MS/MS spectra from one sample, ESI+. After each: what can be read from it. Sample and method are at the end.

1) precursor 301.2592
58.066(8) [C3H8N+]; 70.065(29) [C4H8N+]; 72.081(82) [C4H10N+]; 75.092(21) [C3H11N2+]; 84.045(7) [C4H6NO+]; 84.081(49) [C5H10N+]; 86.060(10) [C4H8NO+]; 86.097(27) [C5H12N+]; 111.044(11) [C6H7O2+]; 112.112(15) [C7H14N+]; 114.066(55) [C4H8N3O+]; 116.071(25) [C5H10NO2+]; 128.107(52) [C7H14NO+]; 129.139(12) [C7H17N2+]; 130.086(11) [C6H12NO2+]; 137.060(12) [C8H9O2+]; 147.044(9) [C9H7O2+]; 158.092(13) [C6H12N3O2+]; 179.070(10); 185.038(7); 196.054(11); 213.160(54) [C11H21N2O2+ loss of C4H12N2]; 230.186(26) [C11H24N3O2+ loss of C4H9N]; 238.064(17); 256.075(61); 284.233(54) [C15H30N3O2+ loss of NH3]; 285.236(9); 301.259(100) [C15H33N4O2+ precursor]
Which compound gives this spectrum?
Likely formula C15H32N4O2 ([M+H]+, ion C15H33N4O2+). (p = 0.97). Eluted at 27 s.

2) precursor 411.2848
70.065(88) [C4H8N+]; 72.081(100) [C4H10N+]; 81.070(13) [C6H9+]; 84.081(50) [C5H10N+]; 86.097(60) [C5H12N+]; 93.070(12) [C7H9+]; 95.049(11) [C6H7O+]; 98.060(10) [C5H8NO+]; 107.049(9) [C7H7O+]; 107.085(8) [C8H11+]; 110.071(13); 116.071(70) [C5H10NO2+]; 120.081(14) [C8H10N+]; 121.101(10) [C9H13+]; 130.086(9) [C6H12NO2+]; 136.076(10) [C8H10NO+]; 140.068(9); 145.101(9) [C11H13+]; 147.081(9) [C10H11O+]; 161.060(12) [C10H9O2+]; 269.154(10); 357.255(13) [C22H33N2O2+ loss of 3 H2O]; 375.264(67) [C22H35N2O3+ loss of 2 H2O]; 383.111(13); 392.064(13); 393.274(77) [C22H37N2O4+ loss of H2O]; 394.278(24); 411.286(28) [C22H39N2O5+ precursor]
What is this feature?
Tentative composition C22H39N2O5+. (p = 0.50). Eluted at 140 s.

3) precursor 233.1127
70.065(20) [C4H8N+]; 72.081(100) [C4H10N+]; 73.029(12) [C3H5O2+]; 81.034(11) [C5H5O+]; 84.045(12) [C4H6NO+]; 84.081(53) [C5H10N+]; 97.029(12) [C5H5O2+]; 98.060(15) [C5H8NO+]; 116.071(20) [C5H10NO2+]; 126.055(10) [C6H8NO2+]; 128.071(75) [C6H10NO2+]; 129.003(10); 130.086(14) [C6H12NO2+]; 143.019(15); 147.014(15); 156.066(10) [C7H10NO3+ loss of C2H7NO2]; 161.030(11); 168.066(12) [C8H10NO3+ loss of CH7NO2]; 170.081(25) [C8H12NO3+ loss of CH5NO2]; 172.097(16) [C8H14NO3+ loss of CH3NO2]; 173.091(11) [C7H13N2O3+ loss of C2H4O2]; 186.076(10) [C8H12NO4+ loss of CH5NO]; 188.092(18) [C8H14NO4+ loss of CH3NO]; 214.071(10); 214.107(13); 216.087(28) [C9H14NO5+ loss of NH3]; 216.123(28); 233.116(19) [C9H17N2O5+ precursor]
What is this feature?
Likely formula C9H16N2O5 ([M+H]+, ion C9H17N2O5+). (p = 0.92). Eluted at 20 s.

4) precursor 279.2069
70.065(22) [C4H8N+]; 72.081(5) [C4H10N+]; 84.081(100) [C5H10N+]; 86.096(18) [C5H12N+]; 107.049(5) [C7H7O+]; 120.081(15) [C8H10N+]; 125.060(4) [C7H9O2+]; 127.086(4) [C6H11N2O+]; 130.086(29) [C6H12NO2+]; 134.096(5) [C9H12N+]; 137.046(17); 149.023(7); 150.128(61) [C10H16N+]; 151.132(4); 156.011(4); 158.060(5); 161.096(5) [C11H13O+]; 166.086(7) [C9H12NO2+]; 189.091(4); 200.919(6); 204.045(5); 234.185(5) [C15H24NO+ loss of CH3NO]; 235.106(4); 262.071(5); 279.206(34) [C16H27N2O2+ precursor]
Identity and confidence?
Ion formula C16H27N2O2+; adduct and structure open. Class: Carboxylic acids and derivatives. (p = 0.99). Eluted at 60 s.

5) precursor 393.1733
60.045(5) [C2H6NO+]; 70.065(33) [C4H8N+]; 72.081(17) [C4H10N+]; 84.045(8) [C4H6NO+]; 84.081(47) [C5H10N+]; 86.060(5) [C4H8NO+]; 86.097(30) [C5H12N+]; 88.039(4) [C3H6NO2+]; 110.071(13) [C5H8N3+]; 114.066(8) [C4H8N3O+]; 116.071(20) [C5H10NO2+]; 120.081(13) [C8H10N+]; 129.102(6) [C6H13N2O+]; 130.086(17) [C6H12NO2+]; 149.023(25) [C8H5O3+]; 150.027(7); 155.043(20) [C4H8N2NaO3+]; 156.077(5) [C6H10N3O2+]; 167.034(5); 196.060(4) [C9H10NO4+]; 207.110(5); 235.069(5) [C9H12N2NaO4+]; 250.116(8) [C10H17N3NaO3+]; 278.113(6); 279.094(20) [C11H16N2NaO5+]; 296.121(55) [C11H19N3NaO5+ loss of C5H7NO]; 297.123(4); 393.172(100) [C16H26N4NaO6+ precursor]
What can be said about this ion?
Likely formula C16H26N4O6 ([M+Na]+, ion C16H26N4NaO6+). (p = 0.95). Eluted at 97 s.

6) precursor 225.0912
58.066(7); 60.081(5); 79.054(8) [C6H7+]; 84.081(11); 91.054(10) [C7H7+]; 93.070(15) [C7H9+]; 103.054(6) [C8H7+]; 104.062(6) [C8H8+•]; 119.086(13); 121.065(11) [C8H9O+]; 125.060(6) [C7H9O2+]; 131.049(21) [C9H7O+ loss of C6H6O]; 133.101(6); 143.086(5) [C11H11+ loss of C4H2O2]; 147.081(13); 161.096(39); 163.112(9); 165.055(21); 165.091(5); 179.085(10) [C14H11+ loss of CH2O2]; 179.106(10); 181.081(8); 182.072(11) [C13H10O+•]; 189.091(37); 207.080(7) [C15H11O+ loss of H2O]; 207.101(13); 210.068(5) [C14H10O2+•]; 225.091(100) [C15H13O2+ precursor]
Annotation?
The ion is best explained as C15H13O2+. Eluted at 119 s.

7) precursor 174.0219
56.965(4); 75.027(28) [C3H7S+ loss of C3HNO3]; 86.006(92) [C3H4NS+ loss of C3H4O3]; 100.112(5); 114.091(5); 122.019(9); 128.016(100) [C5H6NOS+ loss of CH2O2]; 129.020(6); 132.012(48) [C4H6NO2S+ loss of C2H2O]; 150.014(17); 174.022(54) [C6H8NO3S+ precursor]
Which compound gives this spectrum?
Likely formula C6H7NO3S ([M+H]+, ion C6H8NO3S+). (p = 0.75). Eluted at 68 s.
Chance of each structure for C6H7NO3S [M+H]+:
  CC(=O)C1=NC(C(=O)O)CS1 (in silico) 0.21
  7-oxo-4-thia-1-azabicyclo[3.2.0]heptane-2-carboxylic acid, O=C(O)C1CSC2CC(=O)N21 0.07
  none of these 0.72

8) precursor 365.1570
70.065(9) [C4H8N+]; 72.081(4) [C4H10N+]; 84.081(8) [C5H10N+]; 86.097(12) [C5H12N+]; 120.081(7) [C8H10N+]; 132.044(8) [C8H6NO+]; 244.108(9) [C13H14N3O2+]; 330.119(60) [C15H16N5O4+ loss of H2O + NH3]; 331.122(12); 347.161(12); 348.130(100) [C15H18N5O5+ loss of NH3]; 349.133(23)
What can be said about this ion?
Ion formula C15H21N6O5+; adduct and structure open. (p = 0.94). Eluted at 107 s.

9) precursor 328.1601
57.034(4) [C3H5O+]; 69.034(18) [C4H5O+]; 70.065(7); 72.081(5); 75.044(21) [C3H7O2+]; 83.049(7) [C5H7O+]; 84.081(7); 85.029(23) [C4H5O2+]; 87.044(100) [C4H7O2+]; 97.028(28) [C5H5O2+]; 99.044(5) [C5H7O2+]; 101.060(5) [C5H9O2+]; 111.044(73) [C6H7O2+]; 112.047(5); 116.071(4); 129.055(42) [C6H9O3+]; 147.065(21) [C6H11O4+]; 164.092(5) [C6H14NO4+]; 173.081(10) [C8H13O4+]; 224.056(8); 226.071(4) [C10H12NO5+]; 251.066(6); 252.050(13); 257.102(5) [C12H17O6+ loss of H9NO3]; 269.076(5); 276.050(6); 294.060(11)
What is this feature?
Likely formula C12H22O9 ([M+NH4]+, ion C12H26NO9+). (p = 0.95). Eluted at 24 s.

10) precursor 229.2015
70.065(6) [C4H8N+]; 71.049(4) [C4H7O+]; 72.081(10) [C4H10N+]; 84.081(13) [C5H10N+]; 86.097(4) [C5H12N+]; 89.042(6); 105.070(4) [C8H9+]; 112.112(12) [C7H14N+]; 113.071(15) [C5H9N2O+]; 129.139(7) [C7H17N2+]; 133.101(5); 155.118(81) [C8H15N2O+ loss of C3H10N2]; 156.122(9); 175.112(5); 193.121(4); 212.176(16) [C11H22N3O+ loss of NH3]; 217.056(4); 220.028(11); 222.043(10); 229.202(100) [C11H25N4O+ precursor]
Which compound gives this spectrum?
Likely formula C11H24N4O ([M+H]+, ion C11H25N4O+). (p = 0.87). Eluted at 119 s.
Chance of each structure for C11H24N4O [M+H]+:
  NCCCNCCCCN1CCCNC1=O (in silico) 0.15
  N-(3-aminopropyl)-N'-(3-isocyanatopropyl)butane-1,4-diamine, NCCCNCCCCNCCCN=C=O 0.03
  none of these 0.82

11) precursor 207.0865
55.055(19) [C4H7+]; 57.034(31) [C3H5O+]; 60.045(11); 61.029(18) [C2H5O2+]; 69.034(100) [C4H5O+]; 70.065(11); 71.049(14) [C4H7O+]; 73.029(12) [C3H5O2+]; 81.034(49) [C5H5O+]; 83.049(87) [C5H7O+]; 84.081(25); 85.029(46) [C4H5O2+]; 87.044(18) [C4H7O2+]; 99.044(31) [C5H7O2+]; 111.044(58) [C6H7O2+ loss of C2H8O4]; 112.076(10); 113.060(13) [C6H9O2+ loss of C2H6O4]; 114.055(11); 128.071(12); 129.055(64) [C6H9O3+ loss of C2H6O3]; 130.086(12); 136.062(14); 144.066(12); 146.045(21); 146.081(11); 160.042(11); 188.092(12); 189.076(11) [C8H13O5+ loss of H2O]
What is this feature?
Level 4: C8H15O6+. Eluted at 21 s.

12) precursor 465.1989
70.066(5) [C4H8N+]; 72.081(4) [C4H10N+]; 73.029(1) [C3H5O2+]; 81.070(1) [C6H9+]; 84.045(1) [C4H6NO+]; 84.081(2) [C5H10N+]; 86.097(5) [C5H12N+]; 102.055(2) [C4H8NO2+]; 104.053(3); 107.049(2) [C7H7O+]; 110.071(5); 116.071(1) [C5H10NO2+]; 120.081(3) [C8H10N+]; 124.076(1) [C7H10NO+]; 129.102(1) [C6H13N2O+]; 133.032(3); 133.065(4) [C9H9O+]; 150.058(7); 156.077(6); 187.075(3) [C12H11O2+]; 205.086(1) [C12H13O3+]; 254.070(1); 281.117(12); 359.128(6) [C23H19O4+]; 360.132(1); 377.139(2) [C23H21O5+ loss of CH9N2NaO]; 383.023(1); 465.200(100) [C24H30N2NaO6+ precursor]
Annotation?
Ion formula C24H30N2NaO6+; adduct and structure open. This ion alone may not settle the call. (p = 0.93). Eluted at 161 s.

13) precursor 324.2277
58.066(16) [C3H8N+]; 60.056(88); 70.065(30) [C4H8N+]; 72.081(79) [C4H10N+]; 84.045(11) [C4H6NO+]; 84.081(51) [C5H10N+]; 86.096(16) [C5H12N+]; 102.091(27) [C5H12NO+]; 111.044(11) [C6H7O2+]; 114.066(11) [C4H8N3O+]; 116.071(11) [C5H10NO2+]; 126.055(16) [C6H8NO2+]; 127.087(34) [C6H11N2O+]; 130.086(18) [C6H12NO2+]; 137.060(25) [C8H9O2+]; 146.060(24) [C9H8NO+]; 179.070(11) [C10H11O3+]; 217.098(11); 236.128(100) [C13H18NO3+ loss of C4H12N2]; 237.131(20); 250.143(12) [C14H20NO3+ loss of C3H10N2]; 253.156(15) [C13H21N2O3+ loss of C4H9N]; 264.134(16); 305.112(12); 307.128(64); 307.200(43) [C17H27N2O3+ loss of NH3]; 308.203(11); 324.228(86) [C17H30N3O3+ precursor]
What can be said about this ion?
Likely formula C17H29N3O3 ([M+H]+, ion C17H30N3O3+). (p = 0.95). Eluted at 29 s.

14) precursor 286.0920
70.065(7) [C4H8N+]; 84.081(7) [C5H10N+]; 86.060(5) [C4H8NO+]; 86.097(6) [C5H12N+]; 112.076(100) [C6H10NO+]; 113.079(6); 116.071(10) [C5H10NO2+]; 142.123(4); 147.044(24) [C9H7O2+]; 167.034(29) [C8H7O4+]; 268.083(4) [C12H14NO6+ loss of H2O]; 282.029(7)
Identity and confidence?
Level 4: C12H15NO7 | [M+H]+. Eluted at 90 s.

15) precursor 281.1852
72.081(9) [C4H10N+]; 84.081(11) [C5H10N+]; 86.097(100) [C5H12N+]; 87.100(4); 88.039(8) [C3H6NO2+]; 103.123(11) [C5H15N2+]; 120.081(34) [C8H10N+]; 137.060(36) [C8H9O2+]; 166.086(22) [C9H12NO2+]; 175.086(8); 192.028(10); 200.070(12); 235.108(13); 239.022(7); 246.076(24); 262.071(18); 264.085(4); 264.159(16) [C15H22NO3+ loss of NH3]; 281.185(88) [C15H25N2O3+ precursor]
What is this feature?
Likely formula C15H24N2O3 ([M+H]+, ion C15H25N2O3+). (p = 0.92). Eluted at 74 s.
Chance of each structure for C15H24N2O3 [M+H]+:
  COc1cc(CCC(=O)NCCCCCN)ccc1O (in silico) 0.19
  none of these 0.81

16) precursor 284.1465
70.065(5) [C4H8N+]; 107.049(6) [C7H7O+]; 153.055(4) [C8H9O3+]; 181.050(14) [C9H9O4+]; 225.076(100) [C11H13O5+ loss of C3H9N]; 226.080(10); 239.023(11); 257.033(7); 284.147(8) [C14H22NO5+ precursor]
Best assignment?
Likely formula C14H22NO5 ([M]+, ion C14H22NO5+). (p = 0.92). Eluted at 73 s.
Chance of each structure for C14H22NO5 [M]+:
  COc1cc(C(=O)OCC[N+](C)(C)C)cc(OC)c1O (in silico) 0.21
  none of these 0.79

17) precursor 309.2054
57.034(28) [C3H5O+]; 59.050(100); 67.055(38) [C5H7+]; 79.054(30) [C6H7+]; 81.070(81) [C6H9+]; 93.070(56) [C7H9+]; 95.049(77) [C6H7O+]; 95.086(49) [C7H11+]; 97.065(23) [C6H9O+]; 97.101(30) [C7H13+]; 99.081(31) [C6H11O+]; 105.070(28) [C8H9+]; 107.086(56) [C8H11+]; 109.065(37) [C7H9O+]; 119.086(30) [C9H11+]; 121.101(28) [C9H13+]; 123.080(40) [C8H11O+]; 125.096(30) [C8H13O+]; 131.085(29) [C10H11+]; 137.096(27) [C9H13O+]; 145.101(27) [C11H13+]; 147.044(81); 163.112(30) [C11H15O+]; 165.090(24) [C10H13O2+]; 273.185(40); 291.195(73) [C18H27O3+ loss of H2O]; 292.198(26); 309.206(31) [C18H29O4+ precursor]
Identity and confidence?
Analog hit: FA 18:3;O2 | [M+H-H2O]+ | delta +15.9949 | +O. (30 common, 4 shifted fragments) That gives C18H29O4+. The link is tentative. Eluted at 174 s.

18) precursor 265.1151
70.065(14) [C4H8N+]; 72.081(6) [C4H10N+]; 81.045(5) [C4H5N2+]; 84.045(5) [C4H6NO+]; 84.081(22) [C5H10N+]; 86.097(7) [C5H12N+]; 114.066(22); 115.070(5); 116.071(5); 120.081(6) [C8H10N+]; 122.071(100); 123.075(8); 129.102(5) [C6H13N2O+]; 130.087(5) [C6H12NO2+]; 136.076(8) [C8H10NO+]; 136.112(5) [C9H14N+]; 144.048(25); 150.078(5); 176.016(5); 194.050(6); 247.108(14); 248.090(4) [C11H15NNaO4+ loss of NH3]; 265.118(47) [C11H18N2NaO4+ precursor]
Which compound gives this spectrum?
Ion formula C11H18N2NaO4+; adduct and structure open. This ion alone may not settle the call. (p = 0.92). Eluted at 31 s.

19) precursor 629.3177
70.065(100) [C4H8N+]; 72.081(18) [C4H10N+]; 84.081(15) [C5H10N+]; 85.029(6) [C4H5O2+]; 86.061(4) [C4H8NO+]; 86.097(8) [C5H12N+]; 102.055(7) [C4H8NO2+]; 116.071(6) [C5H10NO2+]; 126.055(4) [C6H8NO2+]; 128.071(4) [C6H10NO2+]; 138.055(5) [C7H8NO2+]; 169.134(74) [C9H17N2O+]; 197.128(58) [C10H17N2O2+]; 217.082(7); 227.099(4) [C5H15N4O6+]; 245.077(23); 296.196(8) [C15H26N3O3+]; 342.130(20) [C14H20N3O7+]; 376.857(5); 385.244(23); 441.197(15) [C19H29N4O8+]; 553.545(4)
Annotation?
Likely formula C27H44N6O11 ([M+H]+, ion C27H45N6O11+). Class: Polypeptides. (p = 0.98). Eluted at 106 s.
Chance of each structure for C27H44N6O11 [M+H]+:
  CC(NC(=O)C(NC(=O)C(NC(=O)C1CCCN1C(=O)C(CCC(=O)O)NC(=O)C(N)CC(=O)O)C(C)C)C(C)C)C(=O)O (in silico) 0.13
  none of these 0.87

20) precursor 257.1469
74.097(5) [C4H12N+]; 84.960(10); 140.068(100) [C5H11NNaO2+]; 141.071(6); 176.938(8); 204.933(6); 232.928(14); 250.938(8); 257.147(6) [C10H22N2NaO4+ precursor]
What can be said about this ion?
Ion formula C10H22N2NaO4+; adduct and structure open. (p = 0.96). Eluted at 12 s.

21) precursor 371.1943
70.065(49) [C4H8N+]; 72.081(59) [C4H10N+]; 84.045(16) [C4H6NO+]; 84.081(41) [C5H10N+]; 86.097(26) [C5H12N+]; 87.055(91) [C3H7N2O+]; 110.071(7) [C5H8N3+]; 114.066(57) [C4H8N3O+]; 114.091(79) [C6H12NO+]; 116.071(100) [C5H10NO2+]; 117.074(5); 120.081(4) [C8H10N+]; 129.102(5) [C6H13N2O+]; 130.086(6) [C6H12NO2+]; 137.060(6) [C8H9O2+]; 140.069(4); 142.086(53) [C7H12NO2+]; 143.090(5); 171.077(16) [C7H11N2O3+]; 185.092(21) [C8H13N2O3+]; 195.076(40) [C9H11N2O3+]; 196.060(68) [C9H10NO4+]; 212.103(15) [C9H14N3O3+]; 213.087(29) [C9H13N2O4+]; 230.114(23) [C9H16N3O4+]; 238.155(5) [C12H20N3O2+]; 256.130(10) [C11H18N3O4+]; 354.168(7) [C16H24N3O6+ loss of NH3]
What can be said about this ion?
Likely formula C16H26N4O6 ([M+H]+, ion C16H27N4O6+). (p = 0.99). Eluted at 97 s.
Chance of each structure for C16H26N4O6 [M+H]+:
  CC(=O)NC(C(=O)NC(CC(N)=O)C(=O)N1CCCC1C(=O)O)C(C)C (in silico) 0.10
  none of these 0.90

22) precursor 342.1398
70.065(17) [C4H8N+]; 84.045(11) [C4H6NO+]; 84.081(22) [C5H10N+]; 85.029(12) [C4H5O2+]; 97.029(13) [C5H5O2+]; 104.107(11) [C5H14NO+]; 110.071(11); 126.055(8) [C6H8NO2+]; 127.039(9) [C6H7O3+]; 130.086(8) [C6H12NO2+]; 138.055(10) [C7H8NO2+]; 144.066(11) [C6H10NO3+]; 162.076(36) [C6H12NO4+]; 169.049(13) [C8H9O4+]; 174.076(32) [C7H12NO4+]; 180.066(9) [C9H10NO3+]; 198.076(18) [C9H12NO4+]; 240.087(13) [C11H14NO5+]; 253.154(52); 258.964(10); 265.118(8); 288.107(23) [C12H18NO7+ loss of 3 H2O]; 306.118(85) [C12H20NO8+ loss of 2 H2O]; 307.122(16); 315.054(9); 324.129(100) [C12H22NO9+ loss of H2O]; 325.133(19); 342.138(52) [C12H24NO10+ precursor]
Annotation?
Likely formula C12H23NO10 ([M+H]+, ion C12H24NO10+). (p = 0.96). Eluted at 16 s.

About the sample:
Species: Mus musculus
MS platform: Q Exactive
Preparation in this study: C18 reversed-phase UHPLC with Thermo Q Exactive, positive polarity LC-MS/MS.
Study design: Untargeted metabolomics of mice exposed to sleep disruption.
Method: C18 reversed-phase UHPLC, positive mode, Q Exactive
Treatment: sleep disruption (group not specified)
Strain: C57BL/6N
Project: ONR MouseStudy
Tags: Sleep disruption
